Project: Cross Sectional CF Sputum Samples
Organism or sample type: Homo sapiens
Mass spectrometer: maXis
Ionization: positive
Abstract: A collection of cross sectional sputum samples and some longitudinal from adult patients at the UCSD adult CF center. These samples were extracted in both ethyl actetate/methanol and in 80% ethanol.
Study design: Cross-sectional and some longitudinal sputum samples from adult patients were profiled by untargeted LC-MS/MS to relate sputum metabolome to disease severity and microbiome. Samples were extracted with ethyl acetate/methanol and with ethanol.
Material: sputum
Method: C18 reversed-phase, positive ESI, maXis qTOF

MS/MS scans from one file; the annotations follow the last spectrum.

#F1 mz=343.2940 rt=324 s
++++, >70%	240.2319 [C15H30NO+]
++, 10-30%	51.0480 / 95.0878 / 96.0926 / 109.1036 / 115.0397 [C5H7O3+] / 163.0754 [C10H11O2+] / 183.1749 [C12H23O+] / 241.2319 / 261.1340
+, <10%	108.0493 / 165.1585 / 175.0354 / 184.1806 / 198.1264 / 212.0975 / 232.2165 / 247.9791 / 275.0507 / 325.2474 / 336.9594
#F2 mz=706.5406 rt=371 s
++++, >70%	184.0733
++, 10-30%	142.9568 / 183.8272 / 185.0739 / 292.8421 / 386.2151 / 432.9569 / 437.1978 / 496.3295 / 515.9665 / 573.0394 / 586.9371 / 664.0869
+, <10%	86.0920 / 91.0568 / 120.0851 / 148.0376 / 183.9836 / 191.1187 / 225.1134 [C12H17O4+] / 229.1188 [C8H22O5P+] / 242.0051 [C5H9NO8P+] / 294.2112 / 374.8764 / 375.2114 / 388.2492 [C23H34NO4+] / 523.1392 / 562.4956 [C32H69NO4P+] / 581.1098 / 583.1674 / 593.0645 / 594.2996 / 614.7734 / 615.2713 / 617.2107 / 706.5392 [precursor]
#F3 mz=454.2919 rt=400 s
++++, >70%	313.2719 [C19H37O3+]
++, 10-30%	81.0693 [C6H9+] / 97.0987 / 155.0089 / 275.2615 [C19H33N+•] / 282.2749 / 314.2751
+, <10%	80.9476 / 89.0721 / 98.9859 / 99.1124 / 109.1035 / 111.1206 / 123.1167 [C9H15+] / 132.9856 / 140.0661 / 142.0289 / 182.0446 [C8H8NO4+] / 195.2325 / 222.2266 / 239.2298 / 248.0196 / 257.2454 / 258.8356 / 283.2794 / 284.2819 / 284.6910 / 307.1749 / 309.2199 [C15H34O4P+] / 312.8766 / 313.8655 / 315.2838 / 337.1051 / 339.0131 / 413.4068 / 424.2362
#F4 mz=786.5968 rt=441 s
++++, >70%	184.0723
++, 10-30%	185.0780 / 419.1826 / 526.2893 / 605.5493 [C39H73O4+]
+, <10%	71.0322 / 80.9423 / 86.0957 [C5H12N+] / 120.9625 / 155.0086 / 177.0742 / 177.1086 / 186.0765 / 260.7582 / 271.2526 / 335.2501 / 339.2896 [C21H39O3+] / 339.3208 / 352.2992 / 354.2945 / 414.2886 / 421.2650 / 456.2165 / 461.2632 [C23H42O7P+] / 478.3380 / 496.3897 [C29H55NO3P+] / 602.5081 / 606.5426 [C38H72NO4+] / 658.1476 / 670.4647 / 727.3205 / 729.4960 / 730.5354 [C40H77NO8P+ (loss of C4H8)] / 736.6140 / 755.5365 / 786.5969 [precursor]
#F5 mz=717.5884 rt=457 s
++++, >70%	184.0729
++, 10-30%	86.1012 / 104.1081 / 108.0451 [C6H6NO+] / 127.0765 / 135.0130 / 185.0854 / 210.0786 / 266.2601 / 280.3031 / 295.0575 / 313.2637 / 321.2302 / 339.2786 / 350.2947 / 402.2351 / 423.2216 / 438.1803 / 453.9110 / 482.2633 / 503.2000 / 510.2994 / 511.3036 / 523.4804 [C32H63N2O3+] / 526.2631 / 570.2781 / 577.5115 / 578.5295 / 578.6255 [C39H80NO+] / 579.1851 / 619.4402
+, <10%	265.2512 [C18H33O+] / 274.1151 / 378.2713 / 380.2843 / 392.1328
#F6 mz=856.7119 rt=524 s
++++, >70%	184.0715
++, 10-30%	151.1496 / 283.0141 / 577.5147 / 796.5286 / 853.5740
+, <10%	86.0957 [C5H12N+] / 120.9624 / 140.0673 / 147.9916 / 173.0919 / 176.0651 / 184.1049 / 185.0757 / 185.1124 / 186.0684 / 220.0804 / 221.0990 / 241.1183 [C9H22O5P+] / 245.1416 / 256.2453 / 306.9768 / 340.3028 / 385.7854 / 415.0496 / 421.2078 / 467.8356 / 469.1264 / 502.3248 / 577.3923 / 676.5262 [C37H75NO7P+] / 696.4638 / 735.5297 / 737.6177 [C45H86O5P+] / 754.5234 / 770.4994
#F7 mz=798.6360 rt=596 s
++++, >70%	184.0731
++, 10-30%	796.5236
+, <10%	86.0968 [C5H12N+] / 87.0724 / 114.1567 / 124.1181 / 124.9967 / 146.9881 / 148.0547 / 157.1071 / 164.9875 / 166.0565 / 170.0508 / 177.0030 / 183.8948 / 184.0083 / 184.1097 [C6H19NO3P+] / 185.0778 / 226.0183 / 247.1192 / 254.1560 / 260.1682 / 286.8991 / 323.8831 / 385.2668 / 419.2604 / 589.5654 [C36H78O3P+] / 657.2612 / 659.5464 / 743.5586 / 745.4939 / 753.5387 / 756.5703 / 795.6107 / 796.6270 / 798.6258
#F8 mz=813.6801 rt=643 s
++++, >70%	184.0732
++, 10-30%	186.0821 / 207.9991 [C5H7NO6P+] / 226.0063 / 290.0087 / 320.0414 / 443.2509 / 754.5318 / 759.5364
+, <10%	117.0893 / 129.0788 / 177.1140 / 184.1024 / 185.0789 / 209.9952 / 216.9218 / 233.9404 / 267.2700 [C18H35O+] / 307.8376 / 338.1758 / 339.2807 / 342.7681 / 355.3019 [C25H39O+] / 363.3015 / 380.8158 / 387.2826 / 416.7932 / 428.8596 / 447.2190 / 497.9920 / 538.7173 / 575.7984 / 756.5317 / 778.6161 / 781.3531 / 810.6452
#F9 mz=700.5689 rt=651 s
++++, >70%	264.2669 [C18H34N+]
++, 10-30%	184.0737 / 226.9490 / 264.3000 / 265.2723 / 274.1025 / 282.2860 / 469.3332 / 502.5992 / 520.5055 [C34H66NO2+] / 521.5218 / 683.5572 / 684.5607
+, <10%	86.0959 / 104.0090 / 147.1781 / 221.9161 / 227.1227 / 232.9142 / 236.2359 [C16H30N+] / 253.2671 / 261.1955 / 284.2927 [C18H38NO+] / 337.2646 / 339.2889 [C21H39O3+] / 343.9326 / 496.9951 / 502.5176 / 502.5547 / 504.5263 / 522.5163 / 545.0300 / 592.3834 / 682.5570 [C40H76NO7+ (loss of H2O)] / 698.4603 / 698.9916
#F10 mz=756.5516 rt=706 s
++++, >70%	184.0728
++, 10-30%	123.1145 / 163.1443 / 185.0765 / 189.1265 [C13H17O+] / 228.1996 / 242.0552 / 244.1691 [C16H22NO+] / 277.1355 / 282.8367 / 291.3073 / 294.3025 / 307.3361 [C22H43+] / 326.3209 / 390.8987 / 392.2927 / 529.2098 / 711.3773
+, <10%	144.8290 / 146.9973 / 157.1049 / 203.1246 / 205.1127 / 216.9222 / 229.7849 / 269.2240 / 289.2548 / 303.0507 / 303.9511 / 342.7761 / 361.2687 / 500.3113 [C26H47NO6P+] / 592.5627 [C38H74NO3+] / 613.5582 [C41H73O3+] / 634.4484 [C33H65NO8P+] / 753.4724
#F11 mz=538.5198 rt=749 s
++++, >70%	264.2672 [C18H34N+]
++, 10-30%	252.2702 [C17H34N+] / 265.2693 / 282.2812 / 299.3089
+, <10%	104.0088 / 149.0213 / 194.0706 / 198.8602 / 216.9214 / 228.9775 / 236.2324 / 245.1698 / 254.2521 / 265.3172 / 273.1122 / 281.2950 / 283.2792 / 366.4036 / 520.5828 / 536.5871 / 536.6136
#F12 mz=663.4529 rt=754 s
++++, >70%	495.2657 [C30H40O4P+]
+++, 30-70%	551.3258 [C34H48O4P+] / 552.3326 [C34H49O4P+•] / 607.3884 [C38H56O4P+ (loss of C4H8)]
++, 10-30%	363.1769 / 383.1442 / 439.2017 [C26H32O4P+] / 496.2685 / 608.3931 / 663.4496 [precursor]
+, <10%	80.9496 / 123.0773 / 155.1059 / 158.9622 / 162.9919 / 175.1324 / 183.0549 / 188.0317 / 213.0282 / 216.9203 / 226.9522 / 282.2351 / 286.0383 / 289.3595 / 307.0468 / 327.0825 / 344.0458 / 383.3187 / 394.9453 / 416.2622 / 440.2058 / 495.3312 / 551.4038 / 551.4361 / 553.3333 / 623.4057

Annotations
F1 (343.2940): The ion is C19H39N2O3+. Likely class: Carboxylic acids and derivatives.
F2 (706.5406): [M+H]+ of PC 30:0, C38H76NO8P (rule-based lipid annotation). Only the total of carbons and double bonds is known.
F3 (454.2919): Fragments are those of a lysophosphatidylethanolamine. Mass fits LPE 16:0, C21H44NO7P, as [M+H]+. The spectrum gives chain length, not branching or attachment site.
F4 (786.5968): Fragments are those of a phosphatidylcholine. Mass fits PC 36:2, C44H84NO8P, as [M+H]+. Sum composition; the individual chains are not resolved.
F5 (717.5884): Level 3: SM 35:1;O2 | C40H81N2O6P | [M+H]+.
F6 (856.7119): [M+H]+ of PC O-42:2, C50H98NO7P (rule-based lipid annotation).
F7 (798.6360): ether phosphatidylcholine; PC O-38:3; C46H88NO7P; [M+H]+. Only the total of carbons and double bonds is known.
F8 (813.6801): SM 42:2;O2, C47H93N2O6P, [M+H]+; sphingomyelin by its class-specific fragments. Only the total of carbons and double bonds is known.
F9 (700.5689): Lipid: HexCer 18:1;O2/16:0 (C40H77NO8, [M+H]+). Double-bond positions are not determined.
F10 (756.5516): [M+H]+ of PC 34:3, C42H78NO8P (rule-based lipid annotation).
F11 (538.5198): Lipid: Cer 18:1;O2/16:0 (C34H67NO3, [M+H]+). Double-bond positions are not determined.
F12 (663.4529): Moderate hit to Tris(2,4-di-tert-butylphenyl)phosphate, CC(C)(C)c1ccc(OP(=O)(Oc2ccc(C(C)(C)C)cc2C(C)(C)C)Oc2ccc(C(C)(C)C)cc2C(C)(C)C)c(C(C)(C)C)c1; C42H63O4P as [M+H]+. The formula is firmer than the structure.
